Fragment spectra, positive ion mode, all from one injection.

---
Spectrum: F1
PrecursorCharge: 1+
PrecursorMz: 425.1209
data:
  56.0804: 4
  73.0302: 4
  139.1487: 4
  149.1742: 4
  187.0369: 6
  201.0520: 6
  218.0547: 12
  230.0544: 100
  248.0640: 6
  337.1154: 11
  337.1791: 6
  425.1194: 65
C21H22NaO8+; most likely C21H22O8 as [M+Na]+. No structure assigned. (p = 0.94). Retention time: 5.9 min.
Structure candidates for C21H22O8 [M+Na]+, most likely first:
COc1cc(C(=O)C(CO)Oc2c(OC)cc(C=CC=O)cc2OC)ccc1O (in silico): 0.20
other: 0.80
Annotated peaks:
425.1194 C21H22NaO8+ precursor
230.0544 C11H11NaO4+•
218.0547 C10H11NaO4+•
201.0520 C10H10NaO3+
187.0369 C9H8NaO3+

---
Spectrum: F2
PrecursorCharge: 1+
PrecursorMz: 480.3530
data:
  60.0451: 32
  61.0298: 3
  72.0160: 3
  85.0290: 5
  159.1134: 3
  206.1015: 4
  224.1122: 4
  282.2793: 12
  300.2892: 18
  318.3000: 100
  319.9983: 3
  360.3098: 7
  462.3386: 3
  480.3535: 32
The ion is C24H50NO8+. (p = 1.00). Retention time: 6.7 min.
Annotated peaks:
480.3535 C24H50NO8+ precursor
360.3098 C20H42NO4+
318.3000 C18H40NO3+
300.2892 C18H38NO2+
282.2793 C18H36NO+
206.1015 C8H16NO5+
85.0290 C4H5O2+
60.0451 C2H6NO+

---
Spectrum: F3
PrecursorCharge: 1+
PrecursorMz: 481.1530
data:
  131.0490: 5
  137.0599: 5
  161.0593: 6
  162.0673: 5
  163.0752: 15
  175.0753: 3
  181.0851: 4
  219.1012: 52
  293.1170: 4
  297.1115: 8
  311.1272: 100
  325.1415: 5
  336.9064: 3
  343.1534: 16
No annotation. Retention time: 4.4 min.

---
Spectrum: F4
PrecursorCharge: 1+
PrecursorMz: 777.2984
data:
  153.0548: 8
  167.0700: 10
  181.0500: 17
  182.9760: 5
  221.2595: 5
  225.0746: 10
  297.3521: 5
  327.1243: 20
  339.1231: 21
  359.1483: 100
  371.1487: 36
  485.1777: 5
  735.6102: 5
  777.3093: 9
No annotation. Retention time: 5.1 min.

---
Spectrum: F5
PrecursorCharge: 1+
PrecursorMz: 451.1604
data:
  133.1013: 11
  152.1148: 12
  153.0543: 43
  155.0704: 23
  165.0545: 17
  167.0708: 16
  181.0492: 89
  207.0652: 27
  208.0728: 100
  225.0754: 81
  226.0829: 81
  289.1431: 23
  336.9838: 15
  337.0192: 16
The ion is C22H27O10+. (p = 0.99). Retention time: 5.0 min.
Annotated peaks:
337.0192 C14H9O10+
289.1431 C17H21O4+
226.0829 C11H14O5+•
225.0754 C11H13O5+
208.0728 C11H12O4+•
207.0652 C11H11O4+
181.0492 C9H9O4+
167.0708 C9H11O3+
165.0545 C9H9O3+
155.0704 C8H11O3+
153.0543 C8H9O3+
133.1013 C10H13+

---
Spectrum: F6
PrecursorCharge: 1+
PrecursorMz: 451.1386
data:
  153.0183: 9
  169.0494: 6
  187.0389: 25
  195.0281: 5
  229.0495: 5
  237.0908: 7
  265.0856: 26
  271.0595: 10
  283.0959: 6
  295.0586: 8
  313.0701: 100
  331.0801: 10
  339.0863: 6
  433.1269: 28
The ion is C25H23O8+. (p = 0.97). Retention time: 6.3 min.
Annotated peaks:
433.1269 C25H21O7+ (H2O lost)
339.0863 C19H15O6+
331.0801 C17H15O7+
313.0701 C17H13O6+
283.0959 C17H15O4+
271.0595 C15H11O5+
265.0856 C17H13O3+
237.0908 C16H13O2+
229.0495 C13H9O4+
195.0281 C9H7O5+
187.0389 C11H7O3+
169.0494 C8H9O4+
153.0183 C7H5O4+

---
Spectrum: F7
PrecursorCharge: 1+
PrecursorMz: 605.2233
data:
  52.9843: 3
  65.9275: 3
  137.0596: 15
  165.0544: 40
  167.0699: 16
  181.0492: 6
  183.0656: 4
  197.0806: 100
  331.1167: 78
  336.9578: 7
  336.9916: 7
C30H37O13+; most likely C30H36O13 as [M+H]+. No structure assigned. (p = 0.86). Retention time: 4.8 min.
Annotated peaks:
331.1167 C18H19O6+
197.0806 C10H13O4+
181.0492 C9H9O4+
167.0699 C9H11O3+
165.0544 C9H9O3+
137.0596 C8H9O2+

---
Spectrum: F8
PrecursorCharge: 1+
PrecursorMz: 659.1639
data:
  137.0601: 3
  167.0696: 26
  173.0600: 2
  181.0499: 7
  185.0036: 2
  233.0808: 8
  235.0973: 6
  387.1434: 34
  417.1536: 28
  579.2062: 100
The ion is C28H35O16S+. Another ion of the same compound would help confirm this. (p = 0.97). Retention time: 4.5 min.
Annotated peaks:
579.2062 C28H35O13+ (SO3 lost)
235.0973 C13H15O4+
233.0808 C13H13O4+
181.0499 C9H9O4+
167.0696 C9H11O3+

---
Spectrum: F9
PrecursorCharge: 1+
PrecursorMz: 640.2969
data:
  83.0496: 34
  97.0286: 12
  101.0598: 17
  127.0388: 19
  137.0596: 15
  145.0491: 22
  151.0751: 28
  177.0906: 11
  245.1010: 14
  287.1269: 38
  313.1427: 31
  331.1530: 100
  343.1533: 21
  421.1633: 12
C31H46NO13+; most likely C31H42O13 as [M+NH4]+. No structure assigned. Likely class: 2-arylbenzofuran flavonoids. (p = 0.99). Retention time: 4.9 min.
Annotated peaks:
343.1533 C20H23O5+
331.1530 C19H23O5+
313.1427 C19H21O4+
287.1269 C17H19O4+
245.1010 C11H17O6+
177.0906 C11H13O2+
151.0751 C9H11O2+
145.0491 C6H9O4+
137.0596 C8H9O2+
127.0388 C6H7O3+
101.0598 C5H9O2+
97.0286 C5H5O2+
83.0496 C5H7O+

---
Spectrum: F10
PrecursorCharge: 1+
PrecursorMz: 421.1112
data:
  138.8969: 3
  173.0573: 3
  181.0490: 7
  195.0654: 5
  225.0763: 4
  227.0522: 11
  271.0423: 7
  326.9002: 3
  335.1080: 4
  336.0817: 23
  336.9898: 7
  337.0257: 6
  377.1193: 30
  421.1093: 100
C18H22NaO10+; most likely C18H22O10 as [M+Na]+. No structure assigned. (p = 0.94). Retention time: 5.2 min.
Annotated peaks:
421.1093 C18H22NaO10+ precursor
377.1193 C17H22NaO8+ (CO2 lost)
336.0817 C14H17NaO8+•
271.0423 C9H12NaO8+
227.0522 C8H12NaO6+
225.0763 C11H13O5+
195.0654 C10H11O4+
181.0490 C9H9O4+
173.0573 C9H10NaO2+

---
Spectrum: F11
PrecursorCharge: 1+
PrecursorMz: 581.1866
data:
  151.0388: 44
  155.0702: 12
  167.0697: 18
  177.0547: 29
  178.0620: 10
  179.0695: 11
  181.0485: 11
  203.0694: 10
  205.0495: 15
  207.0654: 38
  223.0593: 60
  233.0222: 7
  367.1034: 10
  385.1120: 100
The ion is C27H33O14+. (p = 0.93). Retention time: 4.8 min.
Annotated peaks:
385.1120 C17H21O10+
367.1034 C17H19O9+
223.0593 C11H11O5+
207.0654 C11H11O4+
205.0495 C11H9O4+
179.0695 C10H11O3+
178.0620 C10H10O3+•
177.0547 C10H9O3+
167.0697 C9H11O3+
155.0702 C8H11O3+
151.0388 C8H7O3+

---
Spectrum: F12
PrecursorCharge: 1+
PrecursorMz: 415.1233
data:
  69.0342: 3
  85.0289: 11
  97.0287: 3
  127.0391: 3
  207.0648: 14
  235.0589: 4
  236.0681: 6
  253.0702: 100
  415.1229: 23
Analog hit: Prim-O-glucosylcimifugin | COc1c2c(cc3oc(COC4OC(CO)C(O)C(O)C4O)cc(=O)c13)OC(C(C)(C)O)C2 | [M+H]+ | delta -54.0470 | -C4H6. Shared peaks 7, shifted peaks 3. So [M+H]+ of C18H22O11. The scaffold is a hypothesis. Retention time: 4.3 min.
Annotated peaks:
415.1229 C18H23O11+ precursor
253.0702 C12H13O6+
207.0648 C11H11O4+
127.0391 C6H7O3+
97.0287 C5H5O2+
85.0289 C4H5O2+
69.0342 C4H5O+

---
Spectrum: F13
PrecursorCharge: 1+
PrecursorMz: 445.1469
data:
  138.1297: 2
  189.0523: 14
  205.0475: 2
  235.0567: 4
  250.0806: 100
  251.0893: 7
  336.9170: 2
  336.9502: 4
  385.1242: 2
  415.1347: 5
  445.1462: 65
C21H26NaO9+; most likely C21H26O9 as [M+Na]+. No structure assigned. (p = 0.92). Retention time: 4.6 min.
Structure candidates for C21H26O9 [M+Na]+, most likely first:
COc1cc(C(=O)C(CO)Oc2c(OC)cc(CC(O)CO)cc2OC)ccc1O (in silico): 0.11
COc1cc(C(=O)C(CO)Oc2c(OC)cc(C(O)CCO)cc2OC)ccc1O (in silico): 0.05
other: 0.84
Annotated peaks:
445.1462 C21H26NaO9+ precursor
415.1347 C20H24NaO8+ (CH2O lost)
251.0893 C11H16NaO5+
250.0806 C11H15NaO5+•
189.0523 C9H10NaO3+

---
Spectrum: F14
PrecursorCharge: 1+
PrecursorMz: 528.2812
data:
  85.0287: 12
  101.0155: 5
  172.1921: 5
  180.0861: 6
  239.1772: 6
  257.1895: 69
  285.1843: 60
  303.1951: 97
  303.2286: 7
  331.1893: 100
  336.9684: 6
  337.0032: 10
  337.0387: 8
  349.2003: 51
C26H42NO10+; most likely C26H38O10 as [M+NH4]+. No structure assigned. (p = 0.97). Retention time: 5.3 min.
Annotated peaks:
349.2003 C20H29O5+
331.1893 C20H27O4+
303.1951 C19H27O3+
285.1843 C19H25O2+
257.1895 C18H25O+
180.0861 C6H14NO5+
85.0287 C4H5O2+

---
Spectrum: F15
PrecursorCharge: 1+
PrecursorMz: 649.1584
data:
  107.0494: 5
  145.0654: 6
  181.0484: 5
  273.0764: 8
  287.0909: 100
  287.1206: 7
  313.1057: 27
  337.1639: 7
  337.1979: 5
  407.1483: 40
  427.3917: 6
Unknown. Retention time: 6.3 min.

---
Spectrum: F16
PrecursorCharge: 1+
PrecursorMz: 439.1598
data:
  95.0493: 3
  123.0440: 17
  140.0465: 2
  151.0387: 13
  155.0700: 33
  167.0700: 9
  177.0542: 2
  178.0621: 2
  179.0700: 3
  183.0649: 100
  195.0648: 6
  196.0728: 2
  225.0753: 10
C21H27O10+; most likely C21H26O10 as [M+H]+. No structure assigned. (p = 0.98). Retention time: 4.1 min.
Structure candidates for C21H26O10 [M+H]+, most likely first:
COc1cc(C(O)C(CO)Oc2c(OC)cc(C(=O)CO)cc2OC)cc(OC)c1O (in silico): 0.19
other: 0.81
Annotated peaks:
225.0753 C11H13O5+
195.0648 C10H11O4+
183.0649 C9H11O4+
167.0700 C9H11O3+
155.0700 C8H11O3+
151.0387 C8H7O3+
123.0440 C7H7O2+

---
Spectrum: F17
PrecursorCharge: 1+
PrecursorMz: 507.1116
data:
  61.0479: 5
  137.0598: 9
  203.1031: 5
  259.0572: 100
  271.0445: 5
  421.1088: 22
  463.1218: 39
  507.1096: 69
C21H24NaO13+; most likely C21H24O13 as [M+Na]+. No structure assigned. (p = 0.98). Retention time: 5.0 min.
Annotated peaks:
507.1096 C21H24NaO13+ precursor
463.1218 C20H24NaO11+ (CO2 lost)
421.1088 C18H22NaO10+ (C3H2O3 lost)
271.0445 C11H11O8+
259.0572 C12H12NaO5+
137.0598 C8H9O2+

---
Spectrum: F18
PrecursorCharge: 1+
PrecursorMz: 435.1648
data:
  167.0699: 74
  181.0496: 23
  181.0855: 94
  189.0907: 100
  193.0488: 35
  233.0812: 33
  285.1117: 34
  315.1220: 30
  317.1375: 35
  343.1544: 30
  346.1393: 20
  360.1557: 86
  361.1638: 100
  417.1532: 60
C22H27O9+; most likely C22H26O9 as [M+H]+. No structure assigned. (p = 0.93). Retention time: 4.5 min.
Annotated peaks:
417.1532 C22H25O8+ (H2O lost)
361.1638 C20H25O6+ (C2H2O3 lost)
360.1557 C20H24O6+•
343.1544 C20H23O5+ (C2H4O4 lost)
317.1375 C18H21O5+
315.1220 C18H19O5+
285.1117 C17H17O4+
233.0812 C13H13O4+
193.0488 C10H9O4+
189.0907 C12H13O2+
181.0855 C10H13O3+
181.0496 C9H9O4+
167.0699 C9H11O3+

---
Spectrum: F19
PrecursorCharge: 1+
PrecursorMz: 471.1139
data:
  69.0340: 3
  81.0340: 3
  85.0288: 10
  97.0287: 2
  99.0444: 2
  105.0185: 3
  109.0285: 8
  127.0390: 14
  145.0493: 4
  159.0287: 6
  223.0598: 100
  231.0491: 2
The ion is C20H23O13+. Another ion of the same compound would help confirm this. (p = 0.97). Retention time: 5.5 min.
Annotated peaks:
223.0598 C11H11O5+
159.0287 C6H7O5+
127.0390 C6H7O3+
109.0285 C6H5O2+
85.0288 C4H5O2+

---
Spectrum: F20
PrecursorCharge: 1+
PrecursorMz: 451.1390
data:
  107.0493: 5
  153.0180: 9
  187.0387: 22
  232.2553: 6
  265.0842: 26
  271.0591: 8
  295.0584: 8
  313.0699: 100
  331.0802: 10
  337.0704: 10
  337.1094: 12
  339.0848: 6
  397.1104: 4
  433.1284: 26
The ion is C25H23O8+. (p = 0.97). Retention time: 5.7 min.
Annotated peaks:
433.1284 C25H21O7+ (H2O lost)
337.0704 C19H13O6+
331.0802 C17H15O7+
313.0699 C17H13O6+
271.0591 C15H11O5+
187.0387 C11H7O3+
153.0180 C7H5O4+
107.0493 C7H7O+

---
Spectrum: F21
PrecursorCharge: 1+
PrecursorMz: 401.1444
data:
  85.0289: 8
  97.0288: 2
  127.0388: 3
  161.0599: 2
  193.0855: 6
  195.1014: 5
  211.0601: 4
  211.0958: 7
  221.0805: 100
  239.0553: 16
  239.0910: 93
The ion is C18H25O10+. (p = 1.00). Retention time: 4.3 min.
Annotated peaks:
239.0910 C12H15O5+
239.0553 C11H11O6+
221.0805 C12H13O4+
211.0958 C11H15O4+
211.0601 C10H11O5+
195.1014 C11H15O3+
193.0855 C11H13O3+
85.0289 C4H5O2+

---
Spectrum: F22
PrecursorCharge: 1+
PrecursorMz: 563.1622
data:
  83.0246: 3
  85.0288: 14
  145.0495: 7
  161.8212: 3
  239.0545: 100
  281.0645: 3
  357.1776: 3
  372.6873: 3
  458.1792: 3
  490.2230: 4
C23H31O16+; most likely C23H30O16 as [M+H]+. No structure assigned. (p = 0.93). Retention time: 4.0 min.
Annotated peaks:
239.0545 C11H11O6+
145.0495 C6H9O4+
85.0288 C4H5O2+

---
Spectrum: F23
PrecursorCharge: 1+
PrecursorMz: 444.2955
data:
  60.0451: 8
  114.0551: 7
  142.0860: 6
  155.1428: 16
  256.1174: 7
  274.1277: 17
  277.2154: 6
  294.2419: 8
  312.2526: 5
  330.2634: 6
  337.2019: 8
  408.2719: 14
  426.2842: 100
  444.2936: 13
Best ion formula, uncertain: C23H42NO7+. (p = 0.81). Retention time: 6.7 min.
Annotated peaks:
444.2936 C23H42NO7+ precursor
426.2842 C23H40NO6+ (H2O lost)
330.2634 C18H36NO4+
312.2526 C18H34NO3+
294.2419 C18H32NO2+
277.2154 C18H29O2+
274.1277 C12H20NO6+
256.1174 C12H18NO5+
155.1428 C10H19O+
142.0860 C7H12NO2+
114.0551 C5H8NO2+
60.0451 C2H6NO+

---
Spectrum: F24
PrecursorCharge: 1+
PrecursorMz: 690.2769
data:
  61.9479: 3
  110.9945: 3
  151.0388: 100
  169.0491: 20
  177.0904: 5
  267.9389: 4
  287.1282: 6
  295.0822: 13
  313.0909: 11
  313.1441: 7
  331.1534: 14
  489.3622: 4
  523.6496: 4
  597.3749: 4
C34H44NO14+; most likely C34H40O14 as [M+NH4]+. No structure assigned. (p = 0.95). Retention time: 5.3 min.
Structure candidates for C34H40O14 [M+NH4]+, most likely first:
COc1cc(C(=O)OCC2OC(OCC3c4cc(CCCO)cc(OC)c4OC3c3ccc(O)c(OC)c3)C(O)C(O)C2O)ccc1O (in silico): 0.09
Saccharumoside A, COc1cc(C(=O)OCC2OC(Oc3ccc(C4Oc5c(OC)cc(CCCO)cc5C4CO)cc3OC)C(O)C(O)C2O)ccc1O: 0.08
COc1cc(OC2OC(COC(=O)c3ccc(O)c(OC)c3)C(O)C(O)C2O)cc(C2Oc3c(OC)cc(CCCO)cc3C2CO)c1: 0.07
other: 0.76
Annotated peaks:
331.1534 C19H23O5+
313.1441 C19H21O4+
313.0909 C14H17O8+
295.0822 C14H15O7+
287.1282 C17H19O4+
177.0904 C11H13O2+
169.0491 C8H9O4+
151.0388 C8H7O3+

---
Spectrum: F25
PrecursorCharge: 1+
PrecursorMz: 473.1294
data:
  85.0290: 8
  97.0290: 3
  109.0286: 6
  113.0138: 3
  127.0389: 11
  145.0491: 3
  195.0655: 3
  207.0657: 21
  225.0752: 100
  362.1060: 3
Best ion formula, uncertain: C20H25O13+. Another ion of the same compound would help confirm this. (p = 0.54). Retention time: 4.9 min.
Annotated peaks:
225.0752 C11H13O5+
207.0657 C11H11O4+
127.0389 C6H7O3+
109.0286 C6H5O2+
85.0290 C4H5O2+

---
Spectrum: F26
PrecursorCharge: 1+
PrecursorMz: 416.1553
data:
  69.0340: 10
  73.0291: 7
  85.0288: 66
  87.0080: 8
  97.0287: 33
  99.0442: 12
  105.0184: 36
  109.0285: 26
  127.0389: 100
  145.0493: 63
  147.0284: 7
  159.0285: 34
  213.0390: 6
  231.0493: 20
C18H26NO10+; most likely C18H22O10 as [M+NH4]+. No structure assigned. (p = 0.99). Retention time: 5.2 min.
Annotated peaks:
231.0493 C9H11O7+
213.0390 C9H9O6+
159.0285 C6H7O5+
147.0284 C5H7O5+
145.0493 C6H9O4+
127.0389 C6H7O3+
109.0285 C6H5O2+
105.0184 C3H5O4+
99.0442 C5H7O2+
97.0287 C5H5O2+
87.0080 C3H3O3+
85.0288 C4H5O2+
73.0291 C3H5O2+
69.0340 C4H5O+

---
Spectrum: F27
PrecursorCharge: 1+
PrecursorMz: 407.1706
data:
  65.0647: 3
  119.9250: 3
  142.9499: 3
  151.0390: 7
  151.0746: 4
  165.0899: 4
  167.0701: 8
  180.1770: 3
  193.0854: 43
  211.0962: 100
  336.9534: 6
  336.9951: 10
C21H27O8+; most likely C21H26O8 as [M+H]+. No structure assigned. (p = 0.91). Retention time: 5.4 min.
Annotated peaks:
211.0962 C11H15O4+
193.0854 C11H13O3+
167.0701 C9H11O3+
151.0746 C9H11O2+
151.0390 C8H7O3+

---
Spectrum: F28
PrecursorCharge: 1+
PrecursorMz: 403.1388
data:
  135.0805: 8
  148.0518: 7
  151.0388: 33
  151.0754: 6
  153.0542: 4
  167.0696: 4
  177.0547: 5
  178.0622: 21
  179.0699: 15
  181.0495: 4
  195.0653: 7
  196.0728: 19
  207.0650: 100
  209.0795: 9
C21H23O8+; most likely C21H22O8 as [M+H]+. No structure assigned. (p = 0.88). Retention time: 4.8 min.
Structure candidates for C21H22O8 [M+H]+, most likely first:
COc1cc(C(=O)C(CO)Oc2c(OC)cc(C=CC=O)cc2OC)ccc1O (in silico): 0.12
other: 0.88
Annotated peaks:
207.0650 C11H11O4+
196.0728 C10H12O4+•
195.0653 C10H11O4+
179.0699 C10H11O3+
178.0622 C10H10O3+•
177.0547 C10H9O3+
167.0696 C9H11O3+
153.0542 C8H9O3+
151.0754 C9H11O2+
151.0388 C8H7O3+
135.0805 C9H11O+

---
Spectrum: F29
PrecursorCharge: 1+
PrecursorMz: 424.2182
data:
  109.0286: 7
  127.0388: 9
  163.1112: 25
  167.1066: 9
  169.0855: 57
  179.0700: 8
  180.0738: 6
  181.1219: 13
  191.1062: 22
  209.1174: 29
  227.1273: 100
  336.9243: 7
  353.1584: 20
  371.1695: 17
C18H34NO10+; most likely C18H30O10 as [M+NH4]+. No structure assigned. (p = 0.95). Retention time: 4.4 min.
Annotated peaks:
371.1695 C18H27O8+ (2 H2O + NH3 lost)
353.1584 C18H25O7+ (H9NO3 lost)
227.1273 C12H19O4+
209.1174 C12H17O3+
191.1062 C12H15O2+
181.1219 C11H17O2+
179.0700 C10H11O3+
169.0855 C9H13O3+
167.1066 C10H15O2+
163.1112 C11H15O+
127.0388 C6H7O3+
109.0286 C6H5O2+

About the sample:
Species: Aloiampelos ciliaris
MS platform: Orbitrap Fusion
This injection: setting: botanical garden, adult live plants; material: stem
Dataset: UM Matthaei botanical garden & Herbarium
